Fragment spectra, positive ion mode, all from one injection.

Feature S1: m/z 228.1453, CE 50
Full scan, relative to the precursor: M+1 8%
tall, >30%:
98.060 [C5H8NO+], 141.102 [C7H13N2O+ (C2H5N3O lost)], 169.097 [C8H13N2O2+ (CH5N3 lost)], 228.145 [C9H18N5O2+ precursor]
medium, 5-30%:
60.056, 70.065 [C4H8N+], 99.055 [C4H7N2O+], 211.119 [C9H15N4O2+ (NH3 lost)]
short, <5%:
71.060 [C3H7N2+], 168.113
Annotation: Likely formula C9H17N5O2 ([M+H]+, ion C9H18N5O2+). Likely class: Carboxylic acids and derivatives. Estimated probability 0.98. RT = 7.1 min.
Ranked candidates for C9H17N5O2 [M+H]+: CC1NC(=O)C(CCCNC(=N)N)NC1=O (in silico), p=15%; something else, p=85%

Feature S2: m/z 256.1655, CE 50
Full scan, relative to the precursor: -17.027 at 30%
tall, >30%:
82.065 [C5H8N+], 84.081 [C5H10N+]
medium, 5-30%:
55.054 [C4H7+], 70.065 [C4H8N+], 112.076 [C6H10NO+], 128.071 [C6H10NO2+], 138.098, 193.134 [C11H17N2O+ (CH5NO2 lost)], 197.127, 211.144 [C11H19N2O2+ (CH3NO lost)], 221.128 [C12H17N2O2+ (H2O + NH3 lost)], 244.977
Annotation: Likely formula C12H21N3O3 ([M+H]+, ion C12H22N3O3+). Likely class: Carboxylic acids and derivatives. Estimated probability 0.80. RT = 7.1 min.
Ranked candidates for C12H21N3O3 [M+H]+: Pyrrolysine, CC1CC=NC1C(=O)NCCCCC(N)C(=O)O, p=31%; NC(CCCCNC(=O)C1CCCC=N1)C(=O)O, p=6%; something else, p=63%

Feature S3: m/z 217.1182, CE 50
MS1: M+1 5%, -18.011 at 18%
tall, >30%:
72.081 [C4H10N+], 84.081 [C5H10N+]
medium, 5-30%:
55.054 [C4H7+], 70.065 [C4H8N+], 85.065 [C5H9O+], 129.102 [C6H13N2O+ (C3H4O3 lost)], 130.086 [C6H12NO2+ (C3H5NO2 lost)]
short, <5%:
67.054 [C5H7+]
Annotation: Likely formula C9H16N2O4 ([M+H]+, ion C9H17N2O4+). Likely class: Carboxylic acids and derivatives. Estimated probability 0.96. RT = 7.2 min.
Ranked candidates for C9H16N2O4 [M+H]+: 2,5-Bis(acetylamino)pentanoic acid, CC(=O)NCCCC(NC(C)=O)C(=O)O, p=5%; 6-acetamido-2-formamidohexanoic acid, CC(=O)NCCCCC(NC=O)C(=O)O, p=4%; 6-amino-2-(2-oxopropanoylamino)hexanoic acid, CC(=O)C(=O)NC(CCCCN)C(=O)O (in silico), p=3%; 2-acetamido-6-formamidohexanoic acid, CC(=O)NC(CCCCNC=O)C(=O)O (in silico), p=3%; something else, p=85%

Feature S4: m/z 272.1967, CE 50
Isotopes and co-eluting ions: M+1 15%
tall, >30%:
58.065 [C3H8N+], 70.065 [C4H8N+], 84.081 [C5H10N+], 110.096 [C7H12N+]
medium, 5-30%:
56.049 [C3H6N+], 72.081 [C4H10N+], 82.065 [C5H8N+], 127.087 [C6H11N2O+], 127.123 [C7H15N2+], 130.086 [C6H12NO2+], 173.128 [C8H17N2O2+ (C5H9NO lost)], 255.171 [C13H23N2O3+ (NH3 lost)]
short, <5%:
55.054, 67.054, 98.096 [C6H12N+], 155.117 [C8H15N2O+], 272.196 [C13H26N3O3+ precursor]
Annotation: Likely formula C13H25N3O3 ([M+H]+, ion C13H26N3O3+). Likely class: Carboxylic acids and derivatives. Estimated probability 0.87. RT = 7.2 min

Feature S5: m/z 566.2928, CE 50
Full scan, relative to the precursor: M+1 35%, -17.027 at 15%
tall, >30%:
70.065 [C4H8N+], 155.081 [C7H11N2O2+]
medium, 5-30%:
127.086 [C6H11N2O+], 141.102 [C7H13N2O+], 187.108 [C8H15N2O3+], 226.120, 295.175 [C13H27O7+]
short, <5%:
208.051
Annotation: Composition C25H40N7O8+; not identified further. Likely class: Polypeptides. Estimated probability 0.97. RT = 7.1 min

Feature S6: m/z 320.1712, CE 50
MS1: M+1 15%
tall, >30%:
98.060 [C5H8NO+], 233.128 [C13H17N2O2+ (C2H5N3O lost)], 261.123 [C14H17N2O3+ (CH5N3 lost)], 320.172 [C15H22N5O3+ precursor]
medium, 5-30%:
70.065 [C4H8N+], 85.040 [C3H5N2O+], 107.049 [C7H7O+], 134.060 [C8H8NO+], 136.076 [C8H10NO+], 146.060 [C9H8NO+], 155.081 [C7H11N2O2+], 188.107 [C12H14NO+], 216.102 [C13H14NO2+], 303.145 [C15H19N4O3+ (NH3 lost)]
short, <5%:
60.056, 100.076 [C5H10NO+], 127.086 [C6H11N2O+], 260.140 [C14H18N3O2+ (CH4N2O lost)]
Annotation: Likely formula C15H21N5O3 ([M+H]+, ion C15H22N5O3+). Estimated probability 0.99. RT = 7.2 min.
Ranked candidates for C15H21N5O3 [M+H]+: N=C(N)NCCCC1NC(=O)C(Cc2ccc(O)cc2)NC1=O, p=50%; something else, p=50%

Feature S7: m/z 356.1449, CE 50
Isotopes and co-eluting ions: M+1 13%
tall, >30%:
70.065 [C4H8N+], 84.044 [C4H6NO+]
medium, 5-30%:
84.081 [C5H10N+], 98.096 [C6H12N+], 102.055 [C4H8NO2+], 181.098 [C9H13N2O2+], 264.220, 281.033
Annotation: Composition C15H22N3O7+; not identified further. Estimated probability 1.00. RT = 7.2 min.
Ranked candidates: Glu-Pro-Glu, NC(CCC(=O)O)C(=O)N1CCCC1C(=O)NC(CCC(=O)O)C(=O)O as [M+H-H2O]+, p=7%; Glu-Glu-Pro, NC(CCC(=O)O)C(=O)NC(CCC(=O)O)C(=O)N1CCCC1C(=O)O as [M+H-H2O]+, p=5%; O=C(O)CCC(NC(=O)C1CCCN1C(=O)C1CCC(=O)N1)C(=O)O as [M+H]+ (in silico), p=4%; something else, p=84%

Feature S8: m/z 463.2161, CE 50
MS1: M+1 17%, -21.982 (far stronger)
tall, >30%:
237.121 [C10H18N2NaO3+], 334.175 [C17H27NaO5+•], 463.216 [C20H32N4NaO7+ precursor]
medium, 5-30%:
70.065 [C4H8N+], 72.081 [C4H10N+], 138.052 [C5H9NNaO2+], 188.772, 330.151, 402.757, 409.073
Annotation: Likely formula C20H32N4O7 ([M+Na]+, ion C20H32N4NaO7+). Likely class: Polypeptides. Estimated probability 0.96. RT = 7.2 min.
Ranked candidates for C20H32N4O7 [M+Na]+: CC(C)C(NC(=O)C1CCCN1)C(=O)N1CCCC1C(=O)NC(CCC(=O)O)C(=O)O (in silico), p=5%; CC(C)C(N)C(=O)N1CCCC1C(=O)N1CCCC1C(=O)NC(CCC(=O)O)C(=O)O (in silico), p=4%; CC(C)C(NC(=O)C1CCCN1C(=O)C(N)CCC(=O)O)C(=O)N1CCCC1C(=O)O (in silico), p=3%; something else, p=88%

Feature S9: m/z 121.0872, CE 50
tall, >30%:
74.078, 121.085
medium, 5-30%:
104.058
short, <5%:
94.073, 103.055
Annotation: Unassigned. RT = 7.2 min

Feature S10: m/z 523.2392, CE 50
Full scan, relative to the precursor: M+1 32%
tall, >30%:
84.044 [C4H6NO+], 86.096 [C5H12N+], 120.081 [C8H10N+]
medium, 5-30%:
69.070 [C5H9+], 70.029 [C3H4NO+], 70.065 [C4H8N+], 102.055 [C4H8NO2+], 130.050 [C5H8NO3+], 166.086 [C9H12NO2+], 182.045 [C8H8NO4+], 217.082 [C8H13N2O5+], 229.118 [C10H17N2O4+], 245.077 [C9H13N2O6+]
short, <5%:
56.050 [C3H6N+], 72.080 [C4H10N+], 241.192, 323.820, 374.968
Annotation: Likely formula C24H34N4O9 ([M+H]+, ion C24H35N4O9+). Estimated probability 1.00. RT = 7.2 min.
Ranked candidates for C24H34N4O9 [M+H]+: CCC(C)C(N)C(=O)NC(CC(=O)O)C(=O)NC(CCC(=O)O)C(=O)NC(Cc1ccccc1)C(=O)O (in silico), p=16%; something else, p=84%

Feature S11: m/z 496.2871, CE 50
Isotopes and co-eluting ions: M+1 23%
tall, >30%:
70.065 [C4H8N+]
medium, 5-30%:
84.044 [C4H6NO+], 86.097 [C5H12N+], 158.093 [C6H12N3O2+], 175.120 [C6H15N4O2+], 181.097 [C9H13N2O2+], 209.092 [C10H13N2O3+], 271.178, 496.289 [C22H38N7O6+ precursor]
short, <5%:
72.081 [C4H10N+], 79.018, 116.070
Annotation: Composition C22H38N7O6+; not identified further. Likely class: Polypeptides. Estimated probability 0.98. RT = 7.1 min

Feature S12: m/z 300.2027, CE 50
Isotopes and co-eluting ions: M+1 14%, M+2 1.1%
tall, >30%:
70.065 [C4H8N+], 98.096 [C6H12N+]
medium, 5-30%:
55.054, 60.056, 72.081 [C4H10N+], 81.070 [C6H9+], 112.087 [C5H10N3+], 116.071 [C5H10NO2+], 141.102 [C7H13N2O+], 142.086 [C7H12NO2+], 158.092 [C6H12N3O2+], 175.119 [C6H15N4O2+], 184.108, 239.150, 283.177 [C13H23N4O3+ (NH3 lost)], 300.203 [C13H26N5O3+ precursor]
short, <5%:
96.081 [C6H10N+], 113.071 [C5H9N2O+], 142.098 [C6H12N3O+], 143.118 [C7H15N2O+], 257.162
Annotation: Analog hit: isoleucylarginine | CCC(C)C(N)C(=O)NC(CCCN=C(N)N)C(=O)O | [M+H]+ | delta +12.0000 | +C. Formula C13H25N5O3, [M+H]+. The formula is firmer than the structure. RT = 7.2 min

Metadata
Sample origin: Escherichia coli
Instrument: Thermo Orbitrap Exploris 240
Material: culture supernatant
Time: 4 h
Strain: clinical isolate
Dose: 4x MIC
Data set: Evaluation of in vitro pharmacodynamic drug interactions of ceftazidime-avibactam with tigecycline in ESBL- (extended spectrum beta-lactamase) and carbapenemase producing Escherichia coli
